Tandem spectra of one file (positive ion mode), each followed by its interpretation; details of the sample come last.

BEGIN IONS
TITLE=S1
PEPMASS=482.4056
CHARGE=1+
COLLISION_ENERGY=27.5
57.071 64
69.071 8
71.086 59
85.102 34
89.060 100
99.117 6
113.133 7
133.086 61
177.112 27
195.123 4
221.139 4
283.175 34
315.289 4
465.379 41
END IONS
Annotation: C25H56NO7+; most likely C25H52O7 as [M+NH4]+. No structure assigned. Likely class: Organooxygen compounds.
Possible structures for C25H52O7 [M+NH4]+ (probability): CCCCCCCCCCCCCOCCOCCOCCOCCOCCOCCO, p=0.30; CC(C)CCCCCCCCCCOCCOCCOCCOCCOCCOCCO, p=0.10; other, p=0.60
Peaks: 465.379 C25H53O7+; 283.175 C12H27O7+; 195.123 C8H19O5+; 113.133 C8H17+; 99.117 C7H15+; 85.102 C6H13+; 71.086 C5H11+; 69.071 C5H9+; 57.071 C4H9+

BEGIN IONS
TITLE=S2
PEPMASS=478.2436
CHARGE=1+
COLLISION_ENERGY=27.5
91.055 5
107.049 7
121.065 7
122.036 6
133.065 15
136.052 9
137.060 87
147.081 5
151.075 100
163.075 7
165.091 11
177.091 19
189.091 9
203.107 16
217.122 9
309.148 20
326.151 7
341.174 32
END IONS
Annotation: C25H36NO8+; most likely C25H32O8 as [M+NH4]+. No structure assigned. Likely class: Dibenzylbutane lignans.
Possible structures for C25H32O8 [M+NH4]+ (probability): COc1cc(CC(COC(C)=O)C(COC(C)=O)Cc2ccc(OC)c(OC)c2)ccc1O (in silico), p=0.15; other, p=0.85
Peaks: 341.174 C21H25O4+; 217.122 C14H17O2+; 203.107 C13H15O2+; 189.091 C12H13O2+; 177.091 C11H13O2+; 165.091 C10H13O2+; 163.075 C10H11O2+; 151.075 C9H11O2+; 147.081 C10H11O+; 137.060 C8H9O2+; 133.065 C9H9O+; 121.065 C8H9O+; 107.049 C7H7O+; 91.055 C7H7+

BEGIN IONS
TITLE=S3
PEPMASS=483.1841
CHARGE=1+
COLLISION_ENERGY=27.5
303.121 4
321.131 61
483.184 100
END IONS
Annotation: C21H32NaO11+; most likely C21H32O11 as [M+Na]+. No structure assigned.
Peaks: 483.184 C21H32NaO11+ precursor; 321.131 C15H22NaO6+; 303.121 C15H20NaO5+

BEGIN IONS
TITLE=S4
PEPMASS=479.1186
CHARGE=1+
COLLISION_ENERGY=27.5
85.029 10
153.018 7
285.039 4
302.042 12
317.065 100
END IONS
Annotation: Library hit: Isorhamnetin-3-O-glucoside; C22H22O12; [M+H]+; COc1cc(-c2oc3cc(O)cc(O)c3c(=O)c2OC2OC(CO)C(O)C(O)C2O)ccc1O. Regioisomers cannot be ruled out by MS2. (Phenylpropanoids and polyketides / Flavonoids).
Peaks: 317.065 C16H13O7+; 302.042 C15H10O7+•; 285.039 C15H9O6+; 153.018 C7H5O4+; 85.029 C4H5O2+

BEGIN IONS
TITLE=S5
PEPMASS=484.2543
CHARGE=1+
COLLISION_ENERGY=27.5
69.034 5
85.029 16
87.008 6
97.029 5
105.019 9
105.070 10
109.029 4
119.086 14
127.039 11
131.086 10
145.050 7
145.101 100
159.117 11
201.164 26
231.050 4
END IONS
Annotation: C24H38NO9+; most likely C24H34O9 as [M+NH4]+. No structure assigned. Likely class: Prenol lipids.
Peaks: 231.050 C9H11O7+; 201.164 C15H21+; 159.117 C12H15+; 145.101 C11H13+; 145.050 C6H9O4+; 131.086 C10H11+; 127.039 C6H7O3+; 119.086 C9H11+; 109.029 C6H5O2+; 105.070 C8H9+; 105.019 C3H5O4+; 97.029 C5H5O2+; 87.008 C3H3O3+; 85.029 C4H5O2+; 69.034 C4H5O+

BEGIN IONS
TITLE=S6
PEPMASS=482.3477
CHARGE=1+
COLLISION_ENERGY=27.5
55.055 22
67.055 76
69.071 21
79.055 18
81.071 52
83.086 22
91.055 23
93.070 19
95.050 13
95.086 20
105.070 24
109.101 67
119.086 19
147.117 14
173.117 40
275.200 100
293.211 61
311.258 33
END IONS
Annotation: Ion formula C27H48NO6+; adduct and structure open.
Peaks: 311.258 C19H35O3+; 293.211 C18H29O3+; 275.200 C18H27O2+; 173.117 C9H17O3+; 147.117 C11H15+; 119.086 C9H11+; 109.101 C8H13+; 105.070 C8H9+; 95.086 C7H11+; 95.050 C6H7O+; 93.070 C7H9+; 91.055 C7H7+; 83.086 C6H11+; 81.071 C6H9+; 79.055 C6H7+; 69.071 C5H9+; 67.055 C5H7+; 55.055 C4H7+

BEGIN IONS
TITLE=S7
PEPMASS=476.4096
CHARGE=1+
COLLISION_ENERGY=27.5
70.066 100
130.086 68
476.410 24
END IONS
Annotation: Ion formula C30H54NO3+; adduct and structure open.
Peaks: 476.410 C30H54NO3+ precursor; 130.086 C6H12NO2+; 70.066 C4H8N+

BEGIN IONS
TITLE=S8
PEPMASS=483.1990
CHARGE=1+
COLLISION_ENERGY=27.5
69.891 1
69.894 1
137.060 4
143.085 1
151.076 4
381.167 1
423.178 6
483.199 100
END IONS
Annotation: C25H32NaO8+; most likely C25H32O8 as [M+Na]+. No structure assigned. Likely class: Dibenzylbutane lignans.
Possible structures for C25H32O8 [M+Na]+ (probability): COc1cc(CC(COC(C)=O)C(COC(C)=O)Cc2ccc(OC)c(OC)c2)ccc1O (in silico), p=0.15; Diacetoxy-1,7-bis-(4-hydroxy-3-methoxy-phenyl)heptane, COc1cc(CCC(CC(CCc2ccc(O)c(OC)c2)OC(C)=O)OC(C)=O)ccc1O, p=0.04; other, p=0.81
Peaks: 483.199 C25H32NaO8+ precursor; 423.178 C23H28NaO6+; 381.167 C21H26NaO5+; 151.076 C9H11O2+; 143.085 C11H11+; 137.060 C8H9O2+

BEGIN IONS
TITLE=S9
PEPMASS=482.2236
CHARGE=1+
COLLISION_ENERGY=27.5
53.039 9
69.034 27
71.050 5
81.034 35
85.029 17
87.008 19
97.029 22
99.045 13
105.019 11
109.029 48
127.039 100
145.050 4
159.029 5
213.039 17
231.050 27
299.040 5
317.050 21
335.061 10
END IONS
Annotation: C20H36NO12+; most likely C20H32O12 as [M+NH4]+. No structure assigned.
Peaks: 231.050 C9H11O7+; 213.039 C9H9O6+; 159.029 C6H7O5+; 145.050 C6H9O4+; 127.039 C6H7O3+; 109.029 C6H5O2+; 105.019 C3H5O4+; 99.045 C5H7O2+; 97.029 C5H5O2+; 87.008 C3H3O3+; 85.029 C4H5O2+; 81.034 C5H5O+; 71.050 C4H7O+; 69.034 C4H5O+; 53.039 C4H5+

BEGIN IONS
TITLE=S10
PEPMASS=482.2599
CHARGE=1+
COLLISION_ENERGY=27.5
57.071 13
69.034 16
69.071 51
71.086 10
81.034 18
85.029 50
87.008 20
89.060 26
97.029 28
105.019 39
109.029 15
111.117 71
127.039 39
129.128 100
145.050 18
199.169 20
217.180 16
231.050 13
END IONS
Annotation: C21H40NO11+; most likely C21H36O11 as [M+NH4]+. No structure assigned.
Peaks: 231.050 C9H11O7+; 217.180 C12H25O3+; 199.169 C12H23O2+; 145.050 C6H9O4+; 129.128 C8H17O+; 127.039 C6H7O3+; 111.117 C8H15+; 109.029 C6H5O2+; 105.019 C3H5O4+; 97.029 C5H5O2+; 89.060 C4H9O2+; 87.008 C3H3O3+; 85.029 C4H5O2+; 81.034 C5H5O+; 71.086 C5H11+; 69.071 C5H9+; 69.034 C4H5O+; 57.071 C4H9+

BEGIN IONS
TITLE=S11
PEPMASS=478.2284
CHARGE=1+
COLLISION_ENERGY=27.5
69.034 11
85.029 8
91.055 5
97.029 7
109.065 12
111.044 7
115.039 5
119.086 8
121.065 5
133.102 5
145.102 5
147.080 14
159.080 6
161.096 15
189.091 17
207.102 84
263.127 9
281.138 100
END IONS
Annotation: C21H36NO11+; most likely C21H32O11 as [M+NH4]+. No structure assigned.
Peaks: 281.138 C15H21O5+; 207.102 C12H15O3+; 189.091 C12H13O2+; 161.096 C11H13O+; 159.080 C11H11O+; 147.080 C10H11O+; 145.102 C11H13+; 133.102 C10H13+; 121.065 C8H9O+; 119.086 C9H11+; 115.039 C5H7O3+; 111.044 C6H7O2+; 109.065 C7H9O+; 97.029 C5H5O2+; 91.055 C7H7+; 85.029 C4H5O2+; 69.034 C4H5O+

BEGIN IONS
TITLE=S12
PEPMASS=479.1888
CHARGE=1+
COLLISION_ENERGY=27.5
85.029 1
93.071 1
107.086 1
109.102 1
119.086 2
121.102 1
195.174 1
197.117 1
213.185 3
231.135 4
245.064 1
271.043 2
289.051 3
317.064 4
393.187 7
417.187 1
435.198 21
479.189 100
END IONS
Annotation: C22H32NaO10+; most likely C22H32O10 as [M+Na]+. No structure assigned.
Possible structures for C22H32O10 [M+Na]+ (probability): CC1=CC(=O)CC(C)(C)C1C=CC(C)OC1OC(COC(=O)CC(=O)O)C(O)C(O)C1O (in silico), p=0.10; other, p=0.90
Peaks: 479.189 C22H32NaO10+ precursor; 435.198 C21H32NaO8+; 317.064 C14H14NaO7+; 271.043 C9H12NaO8+; 245.064 C8H14NaO7+; 231.135 C13H20NaO2+; 213.185 C13H25O2+; 197.117 C11H17O3+; 195.174 C13H23O+; 121.102 C9H13+; 119.086 C9H11+; 109.102 C8H13+; 107.086 C8H11+; 93.071 C7H9+; 85.029 C4H5O2+

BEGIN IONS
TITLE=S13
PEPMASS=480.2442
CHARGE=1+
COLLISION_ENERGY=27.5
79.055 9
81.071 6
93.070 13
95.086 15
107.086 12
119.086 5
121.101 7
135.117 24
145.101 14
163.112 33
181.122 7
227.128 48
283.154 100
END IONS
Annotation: C21H38NO11+; most likely C21H34O11 as [M+NH4]+. No structure assigned.
Peaks: 283.154 C15H23O5+; 227.128 C12H19O4+; 181.122 C11H17O2+; 163.112 C11H15O+; 145.101 C11H13+; 135.117 C10H15+; 121.101 C9H13+; 119.086 C9H11+; 107.086 C8H11+; 95.086 C7H11+; 93.070 C7H9+; 81.071 C6H9+; 79.055 C6H7+

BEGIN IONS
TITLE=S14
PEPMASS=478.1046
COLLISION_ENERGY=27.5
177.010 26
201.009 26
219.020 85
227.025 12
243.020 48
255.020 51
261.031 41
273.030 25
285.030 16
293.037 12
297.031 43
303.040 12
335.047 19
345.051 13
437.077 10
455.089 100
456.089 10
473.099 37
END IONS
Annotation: Unknown.

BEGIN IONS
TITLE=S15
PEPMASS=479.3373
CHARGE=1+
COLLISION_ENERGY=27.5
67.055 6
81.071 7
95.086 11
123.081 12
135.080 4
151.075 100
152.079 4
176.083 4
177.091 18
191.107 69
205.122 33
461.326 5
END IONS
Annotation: Ion formula C28H47O6+; adduct and structure open. Likely class: Prenol lipids.
Peaks: 461.326 C28H45O5+; 205.122 C13H17O2+; 191.107 C12H15O2+; 177.091 C11H13O2+; 151.075 C9H11O2+; 135.080 C9H11O+; 123.081 C8H11O+; 95.086 C7H11+; 81.071 C6H9+; 67.055 C5H7+

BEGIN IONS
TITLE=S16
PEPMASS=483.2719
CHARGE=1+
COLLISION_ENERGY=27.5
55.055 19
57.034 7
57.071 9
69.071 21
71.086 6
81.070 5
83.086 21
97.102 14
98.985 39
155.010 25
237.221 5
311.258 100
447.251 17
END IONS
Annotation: C22H44O9P+; most likely C22H43O9P as [M+H]+. No structure assigned. Likely class: Glycerophospholipids.
Peaks: 447.251 C22H40O7P+; 311.258 C19H35O3+; 237.221 C16H29O+; 155.010 C3H8O5P+; 98.985 H4O4P+; 97.102 C7H13+; 83.086 C6H11+; 81.070 C6H9+; 71.086 C5H11+; 69.071 C5H9+; 57.071 C4H9+; 57.034 C3H5O+; 55.055 C4H7+

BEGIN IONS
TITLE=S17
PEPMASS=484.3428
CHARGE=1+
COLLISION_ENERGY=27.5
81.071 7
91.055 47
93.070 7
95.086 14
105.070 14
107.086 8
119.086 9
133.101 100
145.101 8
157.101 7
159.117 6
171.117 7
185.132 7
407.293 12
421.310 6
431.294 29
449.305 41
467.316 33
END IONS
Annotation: C30H46NO4+; most likely C30H42O4 as [M+NH4]+. No structure assigned.
Peaks: 467.316 C30H43O4+; 449.305 C30H41O3+; 431.294 C30H39O2+; 421.310 C29H41O2+; 185.132 C14H17+; 171.117 C13H15+; 159.117 C12H15+; 157.101 C12H13+; 145.101 C11H13+; 133.101 C10H13+; 119.086 C9H11+; 107.086 C8H11+; 105.070 C8H9+; 95.086 C7H11+; 93.070 C7H9+; 91.055 C7H7+; 81.071 C6H9+

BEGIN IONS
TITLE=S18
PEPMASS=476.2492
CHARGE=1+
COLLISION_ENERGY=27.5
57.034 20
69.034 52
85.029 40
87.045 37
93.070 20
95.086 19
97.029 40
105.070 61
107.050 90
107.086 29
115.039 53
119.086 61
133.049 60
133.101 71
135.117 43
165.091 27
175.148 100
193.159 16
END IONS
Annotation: C22H38NO10+; most likely C22H34O10 as [M+NH4]+. No structure assigned.
Peaks: 193.159 C13H21O+; 175.148 C13H19+; 165.091 C10H13O2+; 135.117 C10H15+; 133.101 C10H13+; 133.049 C5H9O4+; 119.086 C9H11+; 115.039 C5H7O3+; 107.086 C8H11+; 107.050 C7H7O+; 105.070 C8H9+; 97.029 C5H5O2+; 95.086 C7H11+; 93.070 C7H9+; 87.045 C4H7O2+; 85.029 C4H5O2+; 69.034 C4H5O+; 57.034 C3H5O+

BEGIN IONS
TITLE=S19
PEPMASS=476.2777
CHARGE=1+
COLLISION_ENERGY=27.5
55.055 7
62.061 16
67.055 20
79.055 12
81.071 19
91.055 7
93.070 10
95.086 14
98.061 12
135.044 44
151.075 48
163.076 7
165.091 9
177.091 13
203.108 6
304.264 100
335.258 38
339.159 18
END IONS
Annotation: lysophosphatidylethanolamine; LPE 18:3; C23H42NO7P; [M+H]+.
Peaks: 335.258 C21H35O3+; 304.264 C20H34NO+; 177.091 C11H13O2+; 165.091 C10H13O2+; 163.076 C10H11O2+; 151.075 C9H11O2+; 135.044 C8H7O2+; 98.061 C5H8NO+; 95.086 C7H11+; 93.070 C7H9+; 91.055 C7H7+; 81.071 C6H9+; 79.055 C6H7+; 67.055 C5H7+; 62.061 C2H8NO+; 55.055 C4H7+

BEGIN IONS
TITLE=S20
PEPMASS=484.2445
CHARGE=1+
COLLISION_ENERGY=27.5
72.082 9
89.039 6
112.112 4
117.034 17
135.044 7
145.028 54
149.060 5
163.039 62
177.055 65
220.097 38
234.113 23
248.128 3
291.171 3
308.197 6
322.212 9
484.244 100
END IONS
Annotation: [M+H]+ of C26H33N3O6: Caffeoyl,feruloyl-spermidine, COc1cc(C=CC(=O)NCCCCNCCCNC(=O)C=Cc2ccc(O)c(O)c2)ccc1O, or an isomer much like it.
Possible structures for C26H33N3O6 [M+H]+ (probability): Caffeoyl,feruloyl-spermidine, COc1cc(C=CC(=O)NCCCCNCCCNC(=O)C=Cc2ccc(O)c(O)c2)ccc1O, p=0.18; COc1cc(C=CC(=O)N(CCCCN)CCCNC(=O)C=Cc2ccc(O)c(O)c2)ccc1O (in silico), p=0.03; other, p=0.79
Peaks: 484.244 C26H34N3O6+ precursor; 322.212 C17H28N3O3+; 308.197 C16H26N3O3+; 291.171 C16H23N2O3+; 248.128 C14H18NO3+; 234.113 C13H16NO3+; 220.097 C12H14NO3+; 177.055 C10H9O3+; 163.039 C9H7O3+; 149.060 C9H9O2+; 145.028 C9H5O2+; 135.044 C8H7O2+; 117.034 C8H5O+; 112.112 C7H14N+; 89.039 C7H5+; 72.082 C4H10N+

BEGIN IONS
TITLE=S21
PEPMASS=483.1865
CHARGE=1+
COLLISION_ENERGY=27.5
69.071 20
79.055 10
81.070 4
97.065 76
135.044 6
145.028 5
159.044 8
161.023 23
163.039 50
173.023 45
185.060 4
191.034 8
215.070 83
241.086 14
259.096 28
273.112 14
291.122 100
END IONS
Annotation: C23H31O11+; most likely C23H30O11 as [M+H]+. No structure assigned.
Peaks: 291.122 C16H19O5+; 273.112 C16H17O4+; 259.096 C15H15O4+; 241.086 C15H13O3+; 215.070 C13H11O3+; 191.034 C10H7O4+; 185.060 C12H9O2+; 163.039 C9H7O3+; 161.023 C9H5O3+; 159.044 C10H7O2+; 145.028 C9H5O2+; 135.044 C8H7O2+; 97.065 C6H9O+; 81.070 C6H9+; 79.055 C6H7+; 69.071 C5H9+

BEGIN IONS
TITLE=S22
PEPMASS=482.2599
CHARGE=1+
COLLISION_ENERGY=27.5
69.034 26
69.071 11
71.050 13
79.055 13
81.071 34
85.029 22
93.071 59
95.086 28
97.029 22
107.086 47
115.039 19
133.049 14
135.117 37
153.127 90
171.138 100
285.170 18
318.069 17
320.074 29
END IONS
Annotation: C21H40NO11+; most likely C21H36O11 as [M+NH4]+. No structure assigned.
Peaks: 285.170 C15H25O5+; 171.138 C10H19O2+; 153.127 C10H17O+; 135.117 C10H15+; 133.049 C5H9O4+; 115.039 C5H7O3+; 107.086 C8H11+; 97.029 C5H5O2+; 95.086 C7H11+; 93.071 C7H9+; 85.029 C4H5O2+; 81.071 C6H9+; 79.055 C6H7+; 71.050 C4H7O+; 69.071 C5H9+; 69.034 C4H5O+

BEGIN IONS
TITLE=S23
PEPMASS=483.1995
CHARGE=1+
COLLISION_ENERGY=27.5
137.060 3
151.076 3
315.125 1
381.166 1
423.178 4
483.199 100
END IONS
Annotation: C25H32NaO8+; most likely C25H32O8 as [M+Na]+. No structure assigned. Likely class: Dibenzylbutane lignans.
Possible structures for C25H32O8 [M+Na]+ (probability): COc1cc(CC(COC(C)=O)C(COC(C)=O)Cc2ccc(OC)c(OC)c2)ccc1O (in silico), p=0.15; Diacetoxy-1,7-bis-(4-hydroxy-3-methoxy-phenyl)heptane, COc1cc(CCC(CC(CCc2ccc(O)c(OC)c2)OC(C)=O)OC(C)=O)ccc1O, p=0.04; other, p=0.81
Peaks: 483.199 C25H32NaO8+ precursor; 423.178 C23H28NaO6+; 151.076 C9H11O2+; 137.060 C8H9O2+

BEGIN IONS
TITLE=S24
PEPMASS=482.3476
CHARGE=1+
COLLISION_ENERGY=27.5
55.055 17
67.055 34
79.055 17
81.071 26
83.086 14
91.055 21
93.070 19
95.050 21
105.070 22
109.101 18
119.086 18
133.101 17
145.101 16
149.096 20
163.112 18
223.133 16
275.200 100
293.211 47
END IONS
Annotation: Ion formula C27H48NO6+; adduct and structure open.
Peaks: 293.211 C18H29O3+; 275.200 C18H27O2+; 223.133 C13H19O3+; 163.112 C11H15O+; 149.096 C10H13O+; 145.101 C11H13+; 133.101 C10H13+; 119.086 C9H11+; 109.101 C8H13+; 105.070 C8H9+; 95.050 C6H7O+; 93.070 C7H9+; 91.055 C7H7+; 83.086 C6H11+; 81.071 C6H9+; 79.055 C6H7+; 67.055 C5H7+; 55.055 C4H7+

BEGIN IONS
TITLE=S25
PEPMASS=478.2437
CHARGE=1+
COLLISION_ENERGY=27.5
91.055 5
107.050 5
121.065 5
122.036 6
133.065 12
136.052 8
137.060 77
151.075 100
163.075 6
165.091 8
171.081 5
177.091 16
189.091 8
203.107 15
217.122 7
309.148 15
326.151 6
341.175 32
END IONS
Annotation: C25H36NO8+; most likely C25H32O8 as [M+NH4]+. No structure assigned. Likely class: Dibenzylbutane lignans.
Possible structures for C25H32O8 [M+NH4]+ (probability): COc1cc(CC(COC(C)=O)C(COC(C)=O)Cc2ccc(OC)c(OC)c2)ccc1O (in silico), p=0.15; other, p=0.85
Peaks: 341.175 C21H25O4+; 217.122 C14H17O2+; 203.107 C13H15O2+; 189.091 C12H13O2+; 177.091 C11H13O2+; 171.081 C12H11O+; 165.091 C10H13O2+; 163.075 C10H11O2+; 151.075 C9H11O2+; 137.060 C8H9O2+; 133.065 C9H9O+; 121.065 C8H9O+; 107.050 C7H7O+; 91.055 C7H7+

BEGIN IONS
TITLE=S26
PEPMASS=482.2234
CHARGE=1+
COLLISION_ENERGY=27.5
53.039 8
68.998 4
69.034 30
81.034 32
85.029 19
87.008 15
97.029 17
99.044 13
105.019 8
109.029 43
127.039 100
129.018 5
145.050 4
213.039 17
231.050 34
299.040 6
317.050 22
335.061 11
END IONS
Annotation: C20H36NO12+; most likely C20H32O12 as [M+NH4]+. No structure assigned.
Peaks: 231.050 C9H11O7+; 213.039 C9H9O6+; 145.050 C6H9O4+; 129.018 C5H5O4+; 127.039 C6H7O3+; 109.029 C6H5O2+; 105.019 C3H5O4+; 99.044 C5H7O2+; 97.029 C5H5O2+; 87.008 C3H3O3+; 85.029 C4H5O2+; 81.034 C5H5O+; 69.034 C4H5O+; 68.998 C3HO2+; 53.039 C4H5+

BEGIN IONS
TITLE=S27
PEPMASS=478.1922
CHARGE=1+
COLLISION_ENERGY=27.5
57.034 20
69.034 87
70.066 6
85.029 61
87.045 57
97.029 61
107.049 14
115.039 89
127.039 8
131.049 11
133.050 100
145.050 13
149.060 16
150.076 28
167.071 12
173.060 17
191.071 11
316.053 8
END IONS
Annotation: Ion formula C20H32NO12+; adduct and structure open.
Peaks: 191.071 C11H11O3+; 173.060 C11H9O2+; 167.071 C9H11O3+; 150.076 C5H12NO4+; 149.060 C9H9O2+; 145.050 C6H9O4+; 133.050 C5H9O4+; 131.049 C9H7O+; 127.039 C6H7O3+; 115.039 C5H7O3+; 107.049 C7H7O+; 97.029 C5H5O2+; 87.045 C4H7O2+; 85.029 C4H5O2+; 69.034 C4H5O+; 57.034 C3H5O+

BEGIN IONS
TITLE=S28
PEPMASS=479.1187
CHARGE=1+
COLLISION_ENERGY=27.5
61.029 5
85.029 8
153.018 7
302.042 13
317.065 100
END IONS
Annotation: Level 2: Isorhamnetin-3-O-glucoside | C22H22O12 | [M+H]+ | COc1cc(-c2oc3cc(O)cc(O)c3c(=O)c2OC2OC(CO)C(O)C(O)C2O)ccc1O Regioisomers cannot be ruled out by MS2. Compound class: Phenylpropanoids and polyketides > Flavonoids.
Peaks: 317.065 C16H13O7+; 302.042 C15H10O7+•; 153.018 C7H5O4+; 85.029 C4H5O2+; 61.029 C2H5O2+

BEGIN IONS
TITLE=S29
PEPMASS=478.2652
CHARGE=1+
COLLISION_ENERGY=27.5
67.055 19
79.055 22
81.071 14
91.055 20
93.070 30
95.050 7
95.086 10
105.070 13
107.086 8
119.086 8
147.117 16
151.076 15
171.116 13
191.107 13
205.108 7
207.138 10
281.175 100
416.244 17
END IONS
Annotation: C22H40NO10+; most likely C22H36O10 as [M+NH4]+. No structure assigned.
Peaks: 281.175 C16H25O4+; 207.138 C13H19O2+; 205.108 C9H17O5+; 191.107 C12H15O2+; 171.116 C13H15+; 151.076 C9H11O2+; 147.117 C11H15+; 119.086 C9H11+; 107.086 C8H11+; 105.070 C8H9+; 95.086 C7H11+; 95.050 C6H7O+; 93.070 C7H9+; 91.055 C7H7+; 81.071 C6H9+; 79.055 C6H7+; 67.055 C5H7+

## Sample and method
Species named by the depositors: Rostellularia procumbens
MS platform: Q Exactive
Study: Reference metabolome of Rostellularia procumbens, several tissues, redundant spectra removed
